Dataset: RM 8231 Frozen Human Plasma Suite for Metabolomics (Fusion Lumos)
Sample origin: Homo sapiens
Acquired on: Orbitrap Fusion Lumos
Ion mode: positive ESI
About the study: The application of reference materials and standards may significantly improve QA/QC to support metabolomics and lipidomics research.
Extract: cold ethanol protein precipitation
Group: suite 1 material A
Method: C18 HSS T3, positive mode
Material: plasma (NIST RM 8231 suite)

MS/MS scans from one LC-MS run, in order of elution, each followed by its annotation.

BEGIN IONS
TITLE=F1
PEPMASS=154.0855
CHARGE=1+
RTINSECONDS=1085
55.0538 25 C4H7+ (C4H5NO2 lost)
55.9340 29
56.9643 27
59.9400 50
80.0488 32 C5H6N+ (C3H6O2 lost)
82.0645 30 C5H8N+ (C3H4O2 lost)
83.0484 22 C5H7O+ (C3H5NO lost)
83.0722 37
94.0644 23 C6H8N+ (C2H4O2 lost)
108.0800 58 C7H10N+ (CH2O2 lost)
110.0593 23 C6H8NO+ (C2H4O lost)
126.0904 51 C7H12NO+ (CO lost)
136.0749 26 C8H10NO+ (H2O lost)
154.0854 100 C8H12NO2+ (precursor)
END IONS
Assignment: Composition C8H12NO2+; not identified further.

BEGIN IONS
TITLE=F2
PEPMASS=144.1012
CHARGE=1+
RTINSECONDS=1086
55.0538 21 C4H7+ (C3H7NO2 lost)
56.0490 41 C3H6N+ (C4H8O2 lost)
60.0439 12 C2H6NO+ (C5H8O lost)
69.0693 30 C5H9+ (C2H5NO2 lost)
70.0645 65 C4H8N+ (C3H6O2 lost)
84.0437 38 C4H6NO+ (C3H8O lost)
88.0385 41 C3H6NO2+ (C4H8 lost)
96.0436 16 C5H6NO+ (C2H8O lost)
98.0592 100 C5H8NO+ (C2H6O lost)
98.0956 77 C6H12N+ (CH2O2 lost)
115.0534 12
126.0540 21
129.9847 23
144.1010 20 C7H14NO2+ (precursor)
END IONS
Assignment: Composition C7H14NO2+; not identified further.

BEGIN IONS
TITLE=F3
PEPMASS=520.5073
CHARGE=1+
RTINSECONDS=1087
73.0461 41
91.0565 44
149.0439 38
167.0544 70
168.0549 19
264.2673 50 C18H34N+
280.2621 33 C18H34NO+
299.0605 100
300.0611 84
301.0584 42
344.9761 21
345.9755 22
502.4967 37
520.5073 23 C34H66NO2+ (precursor)
END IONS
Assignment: Fragments are those of a ceramide. Mass fits Cer 18:1;O2/16:0, C34H67NO3, as [M+H-H2O]+.

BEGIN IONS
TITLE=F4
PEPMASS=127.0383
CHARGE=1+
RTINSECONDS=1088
53.0382 38 C4H5+ (C2H2O3 lost)
55.0174 42 C3H3O+ (C3H4O2 lost)
57.0330 6 C3H5O+ (C3H2O2 lost)
62.9285 12
69.0329 5 C4H5O+ (C2H2O2 lost)
71.0485 15 C4H7O+ (C2O2 lost)
81.0328 25 C5H5O+ (CH2O2 lost)
97.0068 6
99.0025 5
99.0433 7 C5H7O2+ (CO lost)
109.0276 19 C6H5O2+ (H2O lost)
113.0181 8
116.9653 7
127.0380 100 C6H7O3+ (precursor)
END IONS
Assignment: Composition C6H7O3+; not identified further.

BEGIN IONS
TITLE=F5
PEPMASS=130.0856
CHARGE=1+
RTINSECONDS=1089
55.0538 17 C4H7+ (C2H5NO2 lost)
56.0490 18 C3H6N+ (C3H6O2 lost)
67.0536 3
70.0645 7 C4H8N+ (C2H4O2 lost)
72.0801 7 C4H10N+ (C2H2O2 lost)
82.0645 4
84.0437 33 C4H6NO+ (C2H6O lost)
84.0800 100 C5H10N+ (CH2O2 lost)
102.0905 3
103.0534 7
112.0749 3
115.0534 3
115.9690 3
130.0853 13 C6H12NO2+ (precursor)
END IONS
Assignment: Composition C6H12NO2+; not identified further.

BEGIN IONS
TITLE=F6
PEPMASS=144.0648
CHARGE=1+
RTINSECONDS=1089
53.0382 12 C4H5+ (C2H5NO3 lost)
55.0538 21 C4H7+ (C2H3NO3 lost)
56.0490 42 C3H6N+ (C3H4O3 lost)
69.0693 34 C5H9+ (CHNO3 lost)
70.0646 67 C4H8N+ (C2H2O3 lost)
84.0436 44 C4H6NO+ (C2H4O2 lost)
88.0386 36 C3H6NO2+ (C3H4O lost)
96.0437 16 C5H6NO+ (CH4O2 lost)
98.0592 100 C5H8NO+ (CH2O2 lost)
98.0956 73
115.0534 16
126.0542 19 C6H8NO2+ (H2O lost)
129.9847 41
144.0647 54 C6H10NO3+ (precursor)
END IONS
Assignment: Composition C6H10NO3+; not identified further.

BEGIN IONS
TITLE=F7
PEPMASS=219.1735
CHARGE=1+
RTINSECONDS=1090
56.9642 19
67.0536 17 C5H7+
77.0379 13 C6H5+
79.0535 20 C6H7+
81.0691 16 C6H9+
84.9589 33
93.0691 22 C7H9+
95.0483 51 C6H7O+
105.0437 17
107.0846 18 C8H11+
121.1002 25 C9H13+ (C6H10O lost)
203.1419 46 C14H19O+ (CH4 lost)
206.9787 13
219.1733 100 C15H23O+ (precursor)
END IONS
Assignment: Composition C15H23O+; not identified further.
Possible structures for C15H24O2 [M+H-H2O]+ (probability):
3,5-Di-tert-butyl-4-hydroxybenzyl alcohol, CC(C)(C)c1cc(CO)cc(C(C)(C)C)c1O, p=0.28
not listed, p=0.72

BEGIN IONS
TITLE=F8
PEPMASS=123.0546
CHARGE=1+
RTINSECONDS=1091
53.0382 9 C4H5+ (C2H2N2O lost)
55.0538 2
67.0536 5
72.9365 11
79.0535 2
80.0488 92 C5H6N+ (HNCO lost)
81.0692 5
90.9469 7
95.0484 6
95.0848 2
96.0436 28 C5H6NO+ (HCN lost)
106.0279 3 C6H4NO+ (NH3 lost)
108.9576 3
123.0544 100 C6H7N2O+ (precursor)
END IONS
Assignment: C6H6N2O, seen as [M+H]+. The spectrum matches Nicotinamide, c1ncccc1C(N)=O (MSI level 2). Class: Organoheterocyclic compounds / Pyridines and derivatives.

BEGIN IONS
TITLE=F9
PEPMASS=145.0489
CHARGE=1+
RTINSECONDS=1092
53.0382 41 C4H5+ (C2H4O4 lost)
55.0174 29 C3H3O+ (C3H6O3 lost)
56.9643 10
57.0330 20 C3H5O+ (C3H4O3 lost)
69.0329 9 C4H5O+ (C2H4O3 lost)
71.0485 58 C4H7O+ (C2H2O3 lost)
81.0328 19 C5H5O+ (CH2O2 + H2O lost)
83.0120 24 C4H3O2+ (C2H6O2 lost)
84.9590 18
85.0277 16 C4H5O2+ (C2H4O2 lost)
99.0432 100 C5H7O2+ (CH2O2 lost)
116.9653 32
127.0381 17 C6H7O3+ (H2O lost)
130.9809 70
END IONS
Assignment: Composition C6H9O4+; not identified further. May be an in-source fragment.

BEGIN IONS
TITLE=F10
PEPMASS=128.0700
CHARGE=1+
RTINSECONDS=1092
53.0382 8 C4H5+ (C2H5NO2 lost)
55.0538 22 C4H7+ (C2H3NO2 lost)
57.0443 7
58.0647 7 C3H8N+ (C3H2O2 lost)
67.0411 11
68.0489 7 C4H6N+ (C2H4O2 lost)
70.0645 100 C4H8N+ (C2H2O2 lost)
80.0488 7 C5H6N+ (CH4O2 lost)
82.0644 77 C5H8N+ (CH2O2 lost)
84.0801 11 C5H10N+ (CO2 lost)
86.0593 13 C4H8NO+ (C2H2O lost)
100.0749 73 C5H10NO+ (CO lost)
110.0592 14 C6H8NO+ (H2O lost)
128.0700 50 C6H10NO2+ (precursor)
END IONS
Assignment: Composition C6H10NO2+; not identified further.

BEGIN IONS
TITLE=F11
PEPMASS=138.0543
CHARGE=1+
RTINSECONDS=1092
56.0491 8 C3H6N+ (C4H2O2 lost)
65.0381 18 C5H5+ (C2H3NO2 lost)
67.0536 10 C5H7+ (C2HNO2 lost)
80.0488 17 C5H6N+ (C2H2O2 lost)
82.0643 20 C5H8N+ (C2O2 lost)
92.0487 13 C6H6N+ (CH2O2 lost)
94.0280 69 C5H4NO+ (C2H4O lost)
94.0643 19 C6H8N+ (CO2 lost)
96.0437 24 C5H6NO+ (C2H2O lost)
101.9490 14
106.0033 7
110.0592 58 C6H8NO+ (CO lost)
120.0435 25 C7H6NO+ (H2O lost)
138.0540 100 C7H8NO2+ (precursor)
END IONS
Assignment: Composition C7H8NO2+; not identified further.

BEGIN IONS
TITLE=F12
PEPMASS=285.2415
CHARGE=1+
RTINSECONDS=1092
55.0538 19 C4H7+
57.0330 16 C3H5O+
57.0694 100 C4H9+
67.0536 12 C5H7+
69.0693 21 C5H9+
71.0849 37 C5H11+
81.0692 20 C6H9+
83.0848 14 C6H11+
84.9590 19
85.1004 21 C6H13+
89.0589 12
95.0848 29 C7H11+
268.9774 66
270.9561 17
END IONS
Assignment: Composition C17H33O3+; not identified further.
